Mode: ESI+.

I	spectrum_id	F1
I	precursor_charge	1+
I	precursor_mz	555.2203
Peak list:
495.198(100%) "C26H32NaO8+ (C2H4O2 lost)"
231.139(30%)
375.158(26%)
373.165(25%) "C21H25O6+"
57.069(23%)
203.144(19%) "C14H19O+"
121.101(18%) "C9H13+"
157.102(18%) "C12H13+"
219.137(18%) "C14H19O2+"
313.139(18%)
151.107(18%)
105.069(16%) "C8H9+"
135.078(14%) "C7H12NaO+"
205.158(14%) "C14H21O+"
Interpretation: Ion formula C28H36NaO10+; adduct and structure open. tR 9.5 min.

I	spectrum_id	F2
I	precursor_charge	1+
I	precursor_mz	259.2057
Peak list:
105.069(100%) "C8H9+"
91.054(46%) "C7H7+"
131.085(19%) "C10H11+"
157.100(18%)
128.061(14%) "C10H8+•"
117.068(7%)
176.789(6%)
105.112(2%)
Interpretation: Likely formula C18H26O ([M+H]+, ion C18H27O+). tR 9.4 min.
Possible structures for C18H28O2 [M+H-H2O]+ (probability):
19 norandrosterone, CC12CCC3C4CCC(O)CC4CCC3C1CCC2=O, p=0.18
other, p=0.82

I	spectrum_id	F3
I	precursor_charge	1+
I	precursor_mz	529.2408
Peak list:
529.241(100%) "C27H38NaO9+ (precursor)"
385.126(88%) "C19H22NaO7+"
341.135(11%) "C18H22NaO5+"
161.095(5%) "C11H13O+"
386.133(5%)
315.161(4%)
401.191(4%) "C21H30NaO6+"
526.782(3%)
199.059(3%)
209.082(3%)
297.147(3%)
123.115(3%)
145.101(2%)
162.027(2%)
Interpretation: Ion formula C27H38NaO9+; adduct and structure open. tR 9.9 min.

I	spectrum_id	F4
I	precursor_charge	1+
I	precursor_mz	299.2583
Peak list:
57.070(100%) "C4H9+"
81.070(83%) "C6H9+"
69.070(77%) "C5H9+"
67.054(67%) "C5H7+"
71.085(62%) "C5H11+"
95.086(61%) "C7H11+"
55.054(56%) "C4H7+"
79.054(32%) "C6H7+"
97.101(18%) "C7H13+"
91.054(17%) "C7H7+"
109.100(14%) "C8H13+"
85.101(12%) "C6H13+"
83.086(11%) "C6H11+"
105.070(9%) "C8H9+"
Interpretation: Ion formula C18H35O3+; adduct and structure open. tR 9.4 min.

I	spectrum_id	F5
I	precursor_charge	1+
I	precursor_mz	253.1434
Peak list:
205.086(100%) "C12H13O3+ (C2H8O lost)"
91.054(48%) "C7H7+"
177.054(27%)
135.080(26%) "C9H11O+"
190.062(24%)
162.067(23%) "C10H10O2+•"
175.075(20%) "C11H11O2+ (C3H10O2 lost)"
121.066(19%)
79.054(18%) "C6H7+"
137.060(18%) "C8H9O2+"
152.082(18%) "C9H12O2+•"
220.109(17%) "C13H16O3+•"
177.092(17%)
77.039(12%) "C6H5+"
Interpretation: Likely formula C14H20O4 ([M+H]+, ion C14H21O4+). tR 9.3 min.

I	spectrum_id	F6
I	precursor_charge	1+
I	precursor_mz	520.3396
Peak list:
104.107(100%) "C5H14NO+"
86.096(72%) "C5H12N+"
184.072(56%) "C5H15NO4P+"
60.080(45%) "C3H10N+"
125.000(26%) "C2H6O4P+"
258.110(20%) "C8H21NO6P+"
93.071(13%)
337.270(9%)
185.075(7%)
113.057(6%)
105.110(6%)
166.060(5%)
97.065(4%) "C6H9O+"
319.269(3%)
Interpretation: Lipid: LPC 18:2 (C26H50NO7P, [M+H]+). tR 9.5 min.

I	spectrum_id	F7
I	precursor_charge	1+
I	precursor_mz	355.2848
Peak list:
67.054(100%) "C5H7+"
81.070(93%) "C6H9+"
95.086(89%) "C7H11+"
79.054(49%) "C6H7+"
93.070(47%) "C7H9+"
69.070(41%) "C5H9+"
55.054(36%) "C4H7+"
147.115(32%)
83.086(30%) "C6H11+"
121.101(26%) "C9H13+"
119.085(25%) "C9H11+"
107.084(24%) "C8H11+"
57.070(20%) "C4H9+"
133.101(19%) "C10H13+"
Interpretation: Tentative: MG 18:2 (C21H38O4, [M+H]+). The chain is known only by its carbons and double bonds. tR 10.0 min.

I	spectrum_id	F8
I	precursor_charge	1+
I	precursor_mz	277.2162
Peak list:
79.054(100%) "C6H7+"
55.054(86%) "C4H7+"
91.054(78%) "C7H7+"
77.039(62%) "C6H5+"
93.070(52%) "C7H9+"
67.054(41%) "C5H7+"
69.069(27%) "C5H9+"
81.070(19%) "C6H9+"
121.099(14%)
107.086(14%) "C8H11+"
195.085(9%)
68.058(9%)
149.131(7%)
95.085(6%) "C7H11+"
Interpretation: Ion formula C18H29O2+; adduct and structure open. tR 9.7 min.

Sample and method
Organism: Austrobuxus carunculatus
Preparation in this study: Fruit extracted with ethyl acetate; Agilent 6540 Q-TOF LC-MS/MS, DDA, positive ionisation.
Sample metadata: method: Agilent 6540 Q-TOF, DDA, positive mode; material: fruit; extract: ethyl acetate
Dataset: Austrobuxus carunculatus submission
